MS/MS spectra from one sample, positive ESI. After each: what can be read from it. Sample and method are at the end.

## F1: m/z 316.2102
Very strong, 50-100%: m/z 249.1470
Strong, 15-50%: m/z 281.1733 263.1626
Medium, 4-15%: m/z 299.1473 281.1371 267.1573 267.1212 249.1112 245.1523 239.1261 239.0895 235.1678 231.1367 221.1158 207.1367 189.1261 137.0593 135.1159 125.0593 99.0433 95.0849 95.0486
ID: Likely formula C16H26O5 ([M+NH4]+, ion C16H30NO5+). Estimated probability 0.98. Retention time: 403 s.
Peaks:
  m/z 281.1733 C16H25O4+
  m/z 267.1573 C15H23O4+
  m/z 263.1626 C16H23O3+
  m/z 249.1470 C15H21O3+
  m/z 245.1523 C16H21O2+
  m/z 239.1261 C13H19O4+
  m/z 235.1678 C15H23O2+
  m/z 231.1367 C15H19O2+
  m/z 221.1158 C13H17O3+
  m/z 207.1367 C13H19O2+
  m/z 189.1261 C13H17O+
  m/z 137.0593 C8H9O2+
  m/z 135.1159 C10H15+
  m/z 125.0593 C7H9O2+
  m/z 99.0433 C5H7O2+
  m/z 95.0849 C7H11+
  m/z 95.0486 C6H7O+

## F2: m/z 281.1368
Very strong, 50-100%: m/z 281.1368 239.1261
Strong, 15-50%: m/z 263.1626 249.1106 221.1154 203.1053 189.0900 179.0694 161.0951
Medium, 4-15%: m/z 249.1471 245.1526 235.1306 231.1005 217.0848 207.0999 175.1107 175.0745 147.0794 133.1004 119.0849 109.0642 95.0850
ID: Likely formula C15H20O5 ([M+H]+, ion C15H21O5+). Estimated probability 0.83. Retention time: 403 s.
Peaks:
  m/z 281.1368 C15H21O5+ (precursor)
  m/z 249.1106 C14H17O4+
  m/z 239.1261 C13H19O4+
  m/z 235.1306 C14H19O3+
  m/z 231.1005 C14H15O3+
  m/z 221.1154 C13H17O3+
  m/z 217.0848 C13H13O3+
  m/z 207.0999 C12H15O3+
  m/z 203.1053 C13H15O2+
  m/z 189.0900 C12H13O2+
  m/z 179.0694 C10H11O3+
  m/z 175.1107 C12H15O+
  m/z 175.0745 C11H11O2+
  m/z 161.0951 C11H13O+
  m/z 147.0794 C10H11O+
  m/z 133.1004 C10H13+
  m/z 119.0849 C9H11+
  m/z 109.0642 C7H9O+
  m/z 95.0850 C7H11+

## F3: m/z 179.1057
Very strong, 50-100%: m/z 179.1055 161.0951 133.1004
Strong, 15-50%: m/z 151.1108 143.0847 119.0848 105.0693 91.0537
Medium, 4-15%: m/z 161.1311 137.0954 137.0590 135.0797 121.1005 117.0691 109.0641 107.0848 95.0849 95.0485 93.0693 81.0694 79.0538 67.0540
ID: Composition C11H15O2+; not identified further. Estimated probability 1.00. Retention time: 404 s.
Peaks:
  m/z 179.1055 C11H15O2+ (precursor)
  m/z 161.0951 C11H13O+
  m/z 151.1108 C10H15O+
  m/z 143.0847 C11H11+
  m/z 137.0954 C9H13O+
  m/z 137.0590 C8H9O2+
  m/z 135.0797 C9H11O+
  m/z 133.1004 C10H13+
  m/z 121.1005 C9H13+
  m/z 119.0848 C9H11+
  m/z 117.0691 C9H9+
  m/z 109.0641 C7H9O+
  m/z 107.0848 C8H11+
  m/z 105.0693 C8H9+
  m/z 95.0849 C7H11+
  m/z 95.0485 C6H7O+
  m/z 93.0693 C7H9+
  m/z 91.0537 C7H7+
  m/z 81.0694 C6H9+
  m/z 79.0538 C6H7+
  m/z 67.0540 C5H7+

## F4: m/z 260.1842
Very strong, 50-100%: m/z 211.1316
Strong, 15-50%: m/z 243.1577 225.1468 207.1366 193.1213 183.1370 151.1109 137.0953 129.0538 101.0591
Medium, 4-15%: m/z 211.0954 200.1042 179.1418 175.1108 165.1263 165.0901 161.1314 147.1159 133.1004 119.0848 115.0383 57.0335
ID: Composition C13H26NO4+; not identified further. Estimated probability 1.00. Retention time: 404 s.
Peaks:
  m/z 243.1577 C13H23O4+
  m/z 225.1468 C13H21O3+
  m/z 211.1316 C12H19O3+
  m/z 207.1366 C13H19O2+
  m/z 193.1213 C12H17O2+
  m/z 183.1370 C11H19O2+
  m/z 179.1418 C12H19O+
  m/z 175.1108 C12H15O+
  m/z 165.1263 C11H17O+
  m/z 165.0901 C10H13O2+
  m/z 161.1314 C12H17+
  m/z 151.1109 C10H15O+
  m/z 147.1159 C11H15+
  m/z 137.0953 C9H13O+
  m/z 133.1004 C10H13+
  m/z 129.0538 C6H9O3+
  m/z 119.0848 C9H11+
  m/z 115.0383 C5H7O3+
  m/z 101.0591 C5H9O2+
  m/z 57.0335 C3H5O+

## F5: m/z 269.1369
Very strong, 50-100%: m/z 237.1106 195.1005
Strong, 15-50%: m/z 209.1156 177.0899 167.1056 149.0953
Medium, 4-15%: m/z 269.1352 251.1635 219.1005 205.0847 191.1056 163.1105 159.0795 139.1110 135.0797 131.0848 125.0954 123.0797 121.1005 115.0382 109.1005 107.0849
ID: Likely formula C14H20O5 ([M+H]+, ion C14H21O5+). Estimated probability 0.96. Retention time: 404 s.
Peaks:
  m/z 269.1352 C14H21O5+ (precursor)
  m/z 237.1106 C13H17O4+
  m/z 219.1005 C13H15O3+
  m/z 209.1156 C12H17O3+
  m/z 205.0847 C12H13O3+
  m/z 195.1005 C11H15O3+
  m/z 191.1056 C12H15O2+
  m/z 177.0899 C11H13O2+
  m/z 167.1056 C10H15O2+
  m/z 163.1105 C11H15O+
  m/z 159.0795 C11H11O+
  m/z 149.0953 C10H13O+
  m/z 139.1110 C9H15O+
  m/z 135.0797 C9H11O+
  m/z 131.0848 C10H11+
  m/z 125.0954 C8H13O+
  m/z 123.0797 C8H11O+
  m/z 121.1005 C9H13+
  m/z 115.0382 C5H7O3+
  m/z 109.1005 C8H13+
  m/z 107.0849 C8H11+

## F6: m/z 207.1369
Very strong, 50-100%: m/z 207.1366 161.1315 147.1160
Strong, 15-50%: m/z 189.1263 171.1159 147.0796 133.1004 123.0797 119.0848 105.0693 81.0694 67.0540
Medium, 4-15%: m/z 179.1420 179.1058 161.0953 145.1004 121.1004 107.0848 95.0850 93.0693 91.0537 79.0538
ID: Composition C13H19O2+; not identified further. Estimated probability 1.00. Retention time: 405 s.
Peaks:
  m/z 207.1366 C13H19O2+ (precursor)
  m/z 189.1263 C13H17O+
  m/z 179.1420 C12H19O+
  m/z 179.1058 C11H15O2+
  m/z 171.1159 C13H15+
  m/z 161.1315 C12H17+
  m/z 161.0953 C11H13O+
  m/z 147.1160 C11H15+
  m/z 147.0796 C10H11O+
  m/z 145.1004 C11H13+
  m/z 133.1004 C10H13+
  m/z 123.0797 C8H11O+
  m/z 121.1004 C9H13+
  m/z 119.0848 C9H11+
  m/z 107.0848 C8H11+
  m/z 105.0693 C8H9+
  m/z 95.0850 C7H11+
  m/z 93.0693 C7H9+
  m/z 91.0537 C7H7+
  m/z 81.0694 C6H9+
  m/z 79.0538 C6H7+
  m/z 67.0540 C5H7+

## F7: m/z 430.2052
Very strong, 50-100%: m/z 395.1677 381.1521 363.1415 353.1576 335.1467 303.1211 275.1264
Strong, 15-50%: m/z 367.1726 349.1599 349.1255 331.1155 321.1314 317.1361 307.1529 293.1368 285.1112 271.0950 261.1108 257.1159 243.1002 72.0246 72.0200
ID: Likely formula C20H28O9 ([M+NH4]+, ion C20H32NO9+). Estimated probability 0.95. Retention time: 406 s.
Peaks:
  m/z 395.1677 C20H27O8+
  m/z 381.1521 C19H25O8+
  m/z 367.1726 C19H27O7+
  m/z 363.1415 C19H23O7+
  m/z 353.1576 C18H25O7+
  m/z 349.1255 C18H21O7+
  m/z 335.1467 C18H23O6+
  m/z 331.1155 C18H19O6+
  m/z 321.1314 C17H21O6+
  m/z 317.1361 C18H21O5+
  m/z 307.1529 C17H23O5+
  m/z 303.1211 C17H19O5+
  m/z 293.1368 C16H21O5+
  m/z 285.1112 C17H17O4+

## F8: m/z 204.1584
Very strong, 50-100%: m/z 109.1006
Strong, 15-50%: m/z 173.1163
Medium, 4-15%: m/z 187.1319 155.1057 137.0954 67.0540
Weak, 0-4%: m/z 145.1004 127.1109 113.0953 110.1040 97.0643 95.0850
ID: Composition C10H22NO3+; not identified further. Estimated probability 1.00. Retention time: 406 s.
Peaks:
  m/z 187.1319 C10H19O3+
  m/z 173.1163 C9H17O3+
  m/z 155.1057 C9H15O2+
  m/z 137.0954 C9H13O+
  m/z 109.1006 C8H13+
  m/z 67.0540 C5H7+

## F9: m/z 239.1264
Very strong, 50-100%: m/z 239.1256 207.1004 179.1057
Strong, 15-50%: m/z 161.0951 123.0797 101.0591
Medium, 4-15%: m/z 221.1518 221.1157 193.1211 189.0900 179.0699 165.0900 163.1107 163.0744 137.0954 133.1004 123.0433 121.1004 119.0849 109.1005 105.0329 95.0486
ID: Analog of Methyl jasmonate (CCC=CCC1C(=O)CCC1CC(=O)OC); mass difference +13.9793, +O -H2. 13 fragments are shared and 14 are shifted. Formula C13H18O4, [M+H]+. The formula is firmer than the structure. Retention time: 406 s.
Peaks:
  m/z 239.1256 C13H19O4+ (precursor)
  m/z 221.1157 C13H17O3+
  m/z 207.1004 C12H15O3+
  m/z 193.1211 C12H17O2+
  m/z 189.0900 C12H13O2+
  m/z 179.1057 C11H15O2+
  m/z 179.0699 C10H11O3+
  m/z 165.0900 C10H13O2+
  m/z 163.1107 C11H15O+
  m/z 163.0744 C10H11O2+
  m/z 161.0951 C11H13O+
  m/z 137.0954 C9H13O+
  m/z 133.1004 C10H13+
  m/z 123.0797 C8H11O+
  m/z 123.0433 C7H7O2+
  m/z 121.1004 C9H13+
  m/z 119.0849 C9H11+
  m/z 109.1005 C8H13+
  m/z 105.0329 C7H5O+
  m/z 95.0486 C6H7O+

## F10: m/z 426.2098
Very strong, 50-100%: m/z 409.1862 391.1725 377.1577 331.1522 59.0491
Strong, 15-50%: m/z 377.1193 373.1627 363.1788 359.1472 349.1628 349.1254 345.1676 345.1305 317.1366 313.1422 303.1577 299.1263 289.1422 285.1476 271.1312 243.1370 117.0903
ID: Likely formula C21H28O8 ([M+NH4]+, ion C21H32NO8+). Estimated probability 0.95. Retention time: 406 s.
Peaks:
  m/z 391.1725 C21H27O7+
  m/z 377.1577 C20H25O7+
  m/z 373.1627 C21H25O6+
  m/z 363.1788 C20H27O6+
  m/z 359.1472 C20H23O6+
  m/z 349.1628 C19H25O6+
  m/z 349.1254 C18H21O7+
  m/z 345.1676 C20H25O5+
  m/z 345.1305 C19H21O6+
  m/z 331.1522 C19H23O5+
  m/z 317.1366 C18H21O5+
  m/z 313.1422 C19H21O4+
  m/z 303.1577 C18H23O4+
  m/z 299.1263 C18H19O4+
  m/z 289.1422 C17H21O4+
  m/z 285.1476 C18H21O3+
  m/z 243.1370 C16H19O2+
  m/z 117.0903 C6H13O2+
  m/z 59.0491 C3H7O+

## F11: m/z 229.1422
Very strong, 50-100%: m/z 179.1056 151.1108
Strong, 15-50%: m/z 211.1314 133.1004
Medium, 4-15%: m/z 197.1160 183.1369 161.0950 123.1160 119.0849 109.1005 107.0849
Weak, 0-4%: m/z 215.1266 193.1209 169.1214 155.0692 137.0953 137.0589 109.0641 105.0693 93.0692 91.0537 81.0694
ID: Composition C12H21O4+; not identified further. Estimated probability 1.00. Retention time: 406 s.
Peaks:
  m/z 211.1314 C12H19O3+
  m/z 197.1160 C11H17O3+
  m/z 183.1369 C11H19O2+
  m/z 179.1056 C11H15O2+
  m/z 161.0950 C11H13O+
  m/z 151.1108 C10H15O+
  m/z 133.1004 C10H13+
  m/z 123.1160 C9H15+
  m/z 119.0849 C9H11+
  m/z 109.1005 C8H13+
  m/z 107.0849 C8H11+

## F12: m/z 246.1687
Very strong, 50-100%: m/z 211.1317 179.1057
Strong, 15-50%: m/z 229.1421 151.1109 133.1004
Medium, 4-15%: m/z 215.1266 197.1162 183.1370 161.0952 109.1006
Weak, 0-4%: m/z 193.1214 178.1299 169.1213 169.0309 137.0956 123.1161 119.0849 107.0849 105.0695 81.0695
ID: Composition C12H24NO4+; not identified further. Estimated probability 1.00. Retention time: 407 s.
Peaks:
  m/z 229.1421 C12H21O4+
  m/z 215.1266 C11H19O4+
  m/z 211.1317 C12H19O3+
  m/z 197.1162 C11H17O3+
  m/z 183.1370 C11H19O2+
  m/z 179.1057 C11H15O2+
  m/z 161.0952 C11H13O+
  m/z 151.1109 C10H15O+
  m/z 133.1004 C10H13+
  m/z 109.1006 C8H13+

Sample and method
Listed for the study as a whole: environmental samples, Synechococcus
Instrument: Q Exactive Plus
Preparation in this study: Solid-phase extraction (PPL) of marine DOM; reversed-phase LC-MS/MS, positive mode, Q Exactive Plus.
Material: marine dissolved organic matter
Method: positive mode MS2, Q Exactive Plus
Project: DOM Inter-Laboratory-LCMS-2021-Lab030
Keywords: DOM, Interlab study
MassIVE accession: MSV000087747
